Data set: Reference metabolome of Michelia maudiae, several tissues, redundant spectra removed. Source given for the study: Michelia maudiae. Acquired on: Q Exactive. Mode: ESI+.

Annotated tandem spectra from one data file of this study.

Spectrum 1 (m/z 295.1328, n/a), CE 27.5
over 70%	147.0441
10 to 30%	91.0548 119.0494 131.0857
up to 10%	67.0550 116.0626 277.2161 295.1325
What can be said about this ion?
Ion formula C19H19O3+; adduct and structure open.
Peaks:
  91.0548 = C7H7+
  119.0494 = C8H7O+
  131.0857 = C10H11+
  147.0441 = C9H7O2+
  295.1325 = precursor

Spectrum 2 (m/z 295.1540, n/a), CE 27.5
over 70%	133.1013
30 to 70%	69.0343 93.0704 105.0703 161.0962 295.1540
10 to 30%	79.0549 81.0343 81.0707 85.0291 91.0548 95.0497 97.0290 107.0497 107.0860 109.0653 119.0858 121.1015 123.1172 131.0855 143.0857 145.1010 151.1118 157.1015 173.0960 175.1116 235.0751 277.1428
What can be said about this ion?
Ion formula C16H23O5+; adduct and structure open.
Peaks:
  69.0343 = C4H5O+
  79.0549 = C6H7+
  81.0343 = C5H5O+
  81.0707 = C6H9+
  85.0291 = C4H5O2+
  91.0548 = C7H7+
  93.0704 = C7H9+
  95.0497 = C6H7O+
  97.0290 = C5H5O2+
  105.0703 = C8H9+
  107.0497 = C7H7O+
  107.0860 = C8H11+
  109.0653 = C7H9O+
  119.0858 = C9H11+
  121.1015 = C9H13+
  123.1172 = C9H15+
  131.0855 = C10H11+
  133.1013 = C10H13+
  143.0857 = C11H11+
  145.1010 = C11H13+
  151.1118 = C10H15O+
  157.1015 = C12H13+
  161.0962 = C11H13O+
  173.0960 = C12H13O+
  175.1116 = C12H15O+
  277.1428 = C16H21O4+
  295.1540 = precursor

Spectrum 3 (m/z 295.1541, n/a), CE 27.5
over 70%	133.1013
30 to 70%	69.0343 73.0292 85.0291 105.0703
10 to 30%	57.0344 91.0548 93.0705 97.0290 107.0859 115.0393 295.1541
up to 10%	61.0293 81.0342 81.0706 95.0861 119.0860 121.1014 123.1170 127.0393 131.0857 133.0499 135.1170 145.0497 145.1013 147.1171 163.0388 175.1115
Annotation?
Ion formula C16H23O5+; adduct and structure open.
Peaks:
  57.0344 = C3H5O+
  61.0293 = C2H5O2+
  69.0343 = C4H5O+
  73.0292 = C3H5O2+
  81.0342 = C5H5O+
  81.0706 = C6H9+
  85.0291 = C4H5O2+
  91.0548 = C7H7+
  93.0705 = C7H9+
  95.0861 = C7H11+
  97.0290 = C5H5O2+
  105.0703 = C8H9+
  107.0859 = C8H11+
  115.0393 = C5H7O3+
  119.0860 = C9H11+
  121.1014 = C9H13+
  123.1170 = C9H15+
  127.0393 = C6H7O3+
  131.0857 = C10H11+
  133.0499 = C5H9O4+
  133.1013 = C10H13+
  135.1170 = C10H15+
  145.0497 = C6H9O4+
  145.1013 = C11H13+
  147.1171 = C11H15+
  163.0388 = C9H7O3+
  175.1115 = C12H15O+
  295.1541 = precursor

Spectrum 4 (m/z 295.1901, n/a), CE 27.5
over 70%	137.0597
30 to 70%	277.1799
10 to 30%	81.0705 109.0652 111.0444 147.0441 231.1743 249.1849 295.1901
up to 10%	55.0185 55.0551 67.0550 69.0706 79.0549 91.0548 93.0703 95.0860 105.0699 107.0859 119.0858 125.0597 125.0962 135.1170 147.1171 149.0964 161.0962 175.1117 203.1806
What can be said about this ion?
Likely formula C17H26O4 ([M+H]+, ion C17H27O4+).
Peaks:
  55.0185 = C3H3O+
  55.0551 = C4H7+
  67.0550 = C5H7+
  69.0706 = C5H9+
  79.0549 = C6H7+
  81.0705 = C6H9+
  91.0548 = C7H7+
  93.0703 = C7H9+
  95.0860 = C7H11+
  107.0859 = C8H11+
  109.0652 = C7H9O+
  111.0444 = C6H7O2+
  137.0597 = C8H9O2+
  147.0441 = C9H7O2+
  147.1171 = C11H15+
  161.0962 = C11H13O+
  175.1117 = C12H15O+
  203.1806 = C15H23+
  231.1743 = C16H23O+
  249.1849 = C16H25O2+
  277.1799 = C17H25O3+
  295.1901 = precursor

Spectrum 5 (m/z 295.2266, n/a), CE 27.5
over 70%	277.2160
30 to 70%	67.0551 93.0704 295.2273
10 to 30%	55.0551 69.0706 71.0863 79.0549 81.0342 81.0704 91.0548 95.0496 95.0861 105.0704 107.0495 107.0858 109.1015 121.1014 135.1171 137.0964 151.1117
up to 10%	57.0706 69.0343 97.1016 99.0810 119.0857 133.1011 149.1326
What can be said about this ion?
Ion formula C18H31O3+; adduct and structure open.
Peaks:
  55.0551 = C4H7+
  57.0706 = C4H9+
  67.0551 = C5H7+
  69.0343 = C4H5O+
  69.0706 = C5H9+
  71.0863 = C5H11+
  79.0549 = C6H7+
  81.0342 = C5H5O+
  81.0704 = C6H9+
  91.0548 = C7H7+
  93.0704 = C7H9+
  95.0496 = C6H7O+
  95.0861 = C7H11+
  97.1016 = C7H13+
  99.0810 = C6H11O+
  105.0704 = C8H9+
  107.0495 = C7H7O+
  107.0858 = C8H11+
  109.1015 = C8H13+
  119.0857 = C9H11+
  121.1014 = C9H13+
  133.1011 = C10H13+
  135.1171 = C10H15+
  137.0964 = C9H13O+
  149.1326 = C11H17+
  151.1117 = C10H15O+
  277.2160 = C18H29O2+
  295.2273 = precursor

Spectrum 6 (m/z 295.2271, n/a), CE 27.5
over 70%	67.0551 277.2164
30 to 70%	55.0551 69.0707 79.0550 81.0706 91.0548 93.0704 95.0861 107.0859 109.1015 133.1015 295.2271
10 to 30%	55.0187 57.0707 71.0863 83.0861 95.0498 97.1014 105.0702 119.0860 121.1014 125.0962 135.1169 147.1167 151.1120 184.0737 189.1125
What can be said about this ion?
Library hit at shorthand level: FA 18:3;O | C18H30O3 | [M+H]+. The places of the oxygens and of any double bond are not determined.
Peaks:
  55.0551 = C4H7+
  57.0707 = C4H9+
  67.0551 = C5H7+
  69.0707 = C5H9+
  71.0863 = C5H11+
  79.0550 = C6H7+
  81.0706 = C6H9+
  83.0861 = C6H11+
  91.0548 = C7H7+
  93.0704 = C7H9+
  95.0498 = C6H7O+
  95.0861 = C7H11+
  97.1014 = C7H13+
  105.0702 = C8H9+
  107.0859 = C8H11+
  109.1015 = C8H13+
  119.0860 = C9H11+
  121.1014 = C9H13+
  125.0962 = C8H13O+
  133.1015 = C10H13+
  135.1169 = C10H15+
  147.1167 = C11H15+
  151.1120 = C10H15O+
  277.2164 = C18H29O2+
  295.2271 = precursor

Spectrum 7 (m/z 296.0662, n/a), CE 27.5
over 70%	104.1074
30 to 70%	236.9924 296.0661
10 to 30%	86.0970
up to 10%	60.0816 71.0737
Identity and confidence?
Best structure, with high confidence: Glycero-3-phosphocholine, C[N+](C)(C)CCOP(=O)([O-])OCC(O)CO (C8H20NO6P, [M+K]+). Likely class: Glycerophospholipids.
Peaks:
  60.0816 = C3H10N+ protonated trimethylamine
  86.0970 = C5H12N+
  104.1074 = C5H14NO+ choline
  236.9924 = C5H11KO6P+ from *CCOP(=O)([O-])OCC(O)CO
  296.0661 = precursor
Candidates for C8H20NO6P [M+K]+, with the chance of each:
  Glycero-3-phosphocholine, C[N+](C)(C)CCOP(=O)([O-])OCC(O)CO 95%
  not listed 5%

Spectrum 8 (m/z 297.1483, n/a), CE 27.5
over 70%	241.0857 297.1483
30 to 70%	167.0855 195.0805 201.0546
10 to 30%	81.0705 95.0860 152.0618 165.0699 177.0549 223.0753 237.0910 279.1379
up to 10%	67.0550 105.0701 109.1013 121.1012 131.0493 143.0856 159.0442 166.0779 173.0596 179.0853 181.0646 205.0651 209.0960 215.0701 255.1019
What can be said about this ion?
Ion formula C19H21O3+; adduct and structure open.
Peaks:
  67.0550 = C5H7+
  81.0705 = C6H9+
  95.0860 = C7H11+
  105.0701 = C8H9+
  109.1013 = C8H13+
  121.1012 = C9H13+
  131.0493 = C9H7O+
  143.0856 = C11H11+
  152.0618 = C12H8+•
  159.0442 = C10H7O2+
  165.0699 = C13H9+
  167.0855 = C13H11+
  173.0596 = C11H9O2+
  177.0549 = C10H9O3+
  179.0853 = C14H11+
  181.0646 = C13H9O+
  195.0805 = C14H11O+
  201.0546 = C12H9O3+
  209.0960 = C15H13O+
  215.0701 = C13H11O3+
  223.0753 = C15H11O2+
  237.0910 = C16H13O2+
  241.0857 = C15H13O3+
  255.1019 = C16H15O3+
  279.1379 = C19H19O2+
  297.1483 = precursor

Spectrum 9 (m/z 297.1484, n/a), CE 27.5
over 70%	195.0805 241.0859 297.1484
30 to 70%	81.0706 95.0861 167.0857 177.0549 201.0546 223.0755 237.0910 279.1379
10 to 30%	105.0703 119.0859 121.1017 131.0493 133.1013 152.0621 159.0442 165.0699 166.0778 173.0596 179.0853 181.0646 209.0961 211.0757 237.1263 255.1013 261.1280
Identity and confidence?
Ion formula C19H21O3+; adduct and structure open.
Peaks:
  81.0706 = C6H9+
  95.0861 = C7H11+
  105.0703 = C8H9+
  119.0859 = C9H11+
  121.1017 = C9H13+
  131.0493 = C9H7O+
  133.1013 = C10H13+
  152.0621 = C12H8+•
  159.0442 = C10H7O2+
  165.0699 = C13H9+
  166.0778 = C13H10+•
  167.0857 = C13H11+
  173.0596 = C11H9O2+
  177.0549 = C10H9O3+
  179.0853 = C14H11+
  181.0646 = C13H9O+
  195.0805 = C14H11O+
  201.0546 = C12H9O3+
  209.0961 = C15H13O+
  211.0757 = C14H11O2+
  223.0755 = C15H11O2+
  237.0910 = C16H13O2+
  241.0859 = C15H13O3+
  255.1013 = C16H15O3+
  261.1280 = C19H17O+
  279.1379 = C19H19O2+
  297.1484 = precursor

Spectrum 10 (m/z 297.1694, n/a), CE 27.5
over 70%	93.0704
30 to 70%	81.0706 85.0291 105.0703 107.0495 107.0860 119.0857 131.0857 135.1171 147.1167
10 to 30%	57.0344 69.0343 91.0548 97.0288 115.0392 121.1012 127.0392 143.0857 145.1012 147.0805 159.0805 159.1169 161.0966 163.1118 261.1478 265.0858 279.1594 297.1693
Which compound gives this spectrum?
Ion formula C16H25O5+; adduct and structure open.
Peaks:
  57.0344 = C3H5O+
  69.0343 = C4H5O+
  81.0706 = C6H9+
  85.0291 = C4H5O2+
  91.0548 = C7H7+
  93.0704 = C7H9+
  97.0288 = C5H5O2+
  105.0703 = C8H9+
  107.0495 = C7H7O+
  107.0860 = C8H11+
  115.0392 = C5H7O3+
  119.0857 = C9H11+
  121.1012 = C9H13+
  127.0392 = C6H7O3+
  131.0857 = C10H11+
  135.1171 = C10H15+
  143.0857 = C11H11+
  145.1012 = C11H13+
  147.0805 = C10H11O+
  147.1167 = C11H15+
  159.0805 = C11H11O+
  159.1169 = C12H15+
  161.0966 = C11H13O+
  163.1118 = C11H15O+
  279.1594 = C16H23O4+
  297.1693 = precursor

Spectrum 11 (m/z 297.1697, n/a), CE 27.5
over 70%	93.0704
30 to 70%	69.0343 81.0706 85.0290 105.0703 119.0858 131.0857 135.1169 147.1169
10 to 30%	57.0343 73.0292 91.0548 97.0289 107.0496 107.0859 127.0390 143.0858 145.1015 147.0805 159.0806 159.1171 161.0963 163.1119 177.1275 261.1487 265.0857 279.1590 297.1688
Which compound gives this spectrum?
Ion formula C16H25O5+; adduct and structure open.
Peaks:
  57.0343 = C3H5O+
  69.0343 = C4H5O+
  73.0292 = C3H5O2+
  81.0706 = C6H9+
  85.0290 = C4H5O2+
  91.0548 = C7H7+
  93.0704 = C7H9+
  97.0289 = C5H5O2+
  105.0703 = C8H9+
  107.0496 = C7H7O+
  107.0859 = C8H11+
  119.0858 = C9H11+
  127.0390 = C6H7O3+
  131.0857 = C10H11+
  135.1169 = C10H15+
  143.0858 = C11H11+
  145.1015 = C11H13+
  147.0805 = C10H11O+
  147.1169 = C11H15+
  159.0806 = C11H11O+
  159.1171 = C12H15+
  161.0963 = C11H13O+
  163.1119 = C11H15O+
  177.1275 = C12H17O+
  261.1487 = C16H21O3+
  279.1590 = C16H23O4+
  297.1688 = precursor

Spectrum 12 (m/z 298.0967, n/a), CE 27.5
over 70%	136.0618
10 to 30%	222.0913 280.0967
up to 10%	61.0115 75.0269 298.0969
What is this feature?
[M+H]+ of C11H15N5O3S. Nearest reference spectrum 5'-methylthioadenosine, S(C)CC1OC(n2cnc3c(N)ncnc32)C(O)C1O; the fit is partial, so an isomer is as likely. (Nucleosides, nucleotides, and analogues > 5-deoxyribonucleosides).
Peaks:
  61.0115 = C2H5S+
  75.0269 = C3H7S+
  136.0618 = C5H6N5+
  298.0969 = precursor

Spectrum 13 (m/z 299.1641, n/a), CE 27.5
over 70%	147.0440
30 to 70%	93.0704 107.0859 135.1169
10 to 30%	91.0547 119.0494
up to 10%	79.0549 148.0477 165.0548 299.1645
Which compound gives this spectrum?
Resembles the [M+H]+ spectrum of Anisocoumarin h (CC(C)=CC(O)CC(C)=CCOc1ccc2ccc(=O)oc2c1, m/z 315.1591); the precursor differs by -O. Formula C19H22O3, [M+H]+. The link is tentative.
Peaks:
  79.0549 = C6H7+
  91.0547 = C7H7+
  93.0704 = C7H9+
  107.0859 = C8H11+
  119.0494 = C8H7O+
  135.1169 = C10H15+
  147.0440 = C9H7O2+
  299.1645 = precursor

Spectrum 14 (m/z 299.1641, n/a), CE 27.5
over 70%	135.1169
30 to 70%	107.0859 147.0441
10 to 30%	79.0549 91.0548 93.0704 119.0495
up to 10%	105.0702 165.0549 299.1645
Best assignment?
Level 3: related to the [M+H]+ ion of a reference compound, O=C(O)c1ccccc1NC(=O)C12CC3CC(CC(C3)C1)C2, with +CH -N (-0.9952 Da). So [M+H]+ of C19H22O3. The link is tentative.
Peaks:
  79.0549 = C6H7+
  91.0548 = C7H7+
  93.0704 = C7H9+
  107.0859 = C8H11+
  119.0495 = C8H7O+
  135.1169 = C10H15+
  299.1645 = precursor

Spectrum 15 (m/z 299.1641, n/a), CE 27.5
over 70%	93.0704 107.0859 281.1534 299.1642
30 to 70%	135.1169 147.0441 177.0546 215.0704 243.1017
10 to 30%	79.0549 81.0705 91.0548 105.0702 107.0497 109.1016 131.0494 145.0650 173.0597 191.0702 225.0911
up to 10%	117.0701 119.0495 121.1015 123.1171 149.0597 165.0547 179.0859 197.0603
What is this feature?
Ion formula C19H23O3+; adduct and structure open.
Peaks:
  79.0549 = C6H7+
  81.0705 = C6H9+
  91.0548 = C7H7+
  93.0704 = C7H9+
  105.0702 = C8H9+
  107.0497 = C7H7O+
  107.0859 = C8H11+
  109.1016 = C8H13+
  117.0701 = C9H9+
  119.0495 = C8H7O+
  121.1015 = C9H13+
  123.1171 = C9H15+
  131.0494 = C9H7O+
  135.1169 = C10H15+
  145.0650 = C10H9O+
  147.0441 = C9H7O2+
  149.0597 = C9H9O2+
  165.0547 = C9H9O3+
  173.0597 = C11H9O2+
  177.0546 = C10H9O3+
  179.0859 = C14H11+
  191.0702 = C11H11O3+
  197.0603 = C13H9O2+
  215.0704 = C13H11O3+
  225.0911 = C15H13O2+
  243.1017 = C15H15O3+
  281.1534 = C19H21O2+
  299.1642 = precursor

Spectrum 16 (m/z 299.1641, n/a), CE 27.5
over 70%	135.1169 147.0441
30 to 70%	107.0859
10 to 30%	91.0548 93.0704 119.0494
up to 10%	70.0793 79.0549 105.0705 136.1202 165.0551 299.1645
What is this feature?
Ion formula C19H23O3+; adduct and structure open. Likely class: Cinnamic acids and derivatives.
Peaks:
  79.0549 = C6H7+
  91.0548 = C7H7+
  93.0704 = C7H9+
  107.0859 = C8H11+
  119.0494 = C8H7O+
  135.1169 = C10H15+
  147.0441 = C9H7O2+
  299.1645 = precursor

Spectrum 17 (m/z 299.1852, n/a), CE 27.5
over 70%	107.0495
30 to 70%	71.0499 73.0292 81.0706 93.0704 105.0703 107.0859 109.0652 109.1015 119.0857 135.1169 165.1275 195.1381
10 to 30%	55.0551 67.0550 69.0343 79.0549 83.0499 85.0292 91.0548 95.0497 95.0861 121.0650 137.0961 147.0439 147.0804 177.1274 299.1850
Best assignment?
Ion formula C16H27O5+; adduct and structure open.
Peaks:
  55.0551 = C4H7+
  67.0550 = C5H7+
  69.0343 = C4H5O+
  71.0499 = C4H7O+
  73.0292 = C3H5O2+
  79.0549 = C6H7+
  81.0706 = C6H9+
  83.0499 = C5H7O+
  85.0292 = C4H5O2+
  91.0548 = C7H7+
  93.0704 = C7H9+
  95.0497 = C6H7O+
  95.0861 = C7H11+
  105.0703 = C8H9+
  107.0495 = C7H7O+
  107.0859 = C8H11+
  109.0652 = C7H9O+
  109.1015 = C8H13+
  119.0857 = C9H11+
  121.0650 = C8H9O+
  135.1169 = C10H15+
  137.0961 = C9H13O+
  147.0439 = C9H7O2+
  147.0804 = C10H11O+
  165.1275 = C11H17O+
  177.1274 = C12H17O+
  195.1381 = C12H19O2+
  299.1850 = precursor

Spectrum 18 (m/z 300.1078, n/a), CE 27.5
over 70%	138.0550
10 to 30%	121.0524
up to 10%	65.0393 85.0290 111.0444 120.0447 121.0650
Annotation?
Ion formula C13H18NO7+; adduct and structure open.
Peaks:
  120.0447 = C7H6NO+
  121.0524 = C7H7NO+•
  121.0650 = C8H9O+
  138.0550 = C7H8NO2+

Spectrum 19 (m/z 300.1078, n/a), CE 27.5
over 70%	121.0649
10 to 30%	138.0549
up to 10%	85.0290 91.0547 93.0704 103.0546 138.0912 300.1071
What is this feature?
Likely formula C13H17NO7 ([M+H]+, ion C13H18NO7+).
Peaks:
  93.0704 = C7H9+
  121.0649 = C8H9O+
  138.0549 = C7H8NO2+
  138.0912 = C8H12NO+
  300.1071 = precursor
Candidates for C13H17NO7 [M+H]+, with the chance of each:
  Nc1cccc(C(=O)OC2OC(CO)C(O)C(O)C2O)c1 (in silico) 9%
  N-(4-carboxyphenyl)hexopyranosylamine, O=C(O)c1ccc(NC2OC(CO)C(O)C(O)C2O)cc1 3%
  not listed 88%

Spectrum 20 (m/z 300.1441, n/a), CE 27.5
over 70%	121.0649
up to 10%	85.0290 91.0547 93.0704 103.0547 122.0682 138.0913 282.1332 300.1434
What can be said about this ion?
Ion formula C14H22NO6+; adduct and structure open.
Peaks:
  93.0704 = C7H9+
  121.0649 = C8H9O+
  138.0913 = C8H12NO+
  300.1434 = precursor
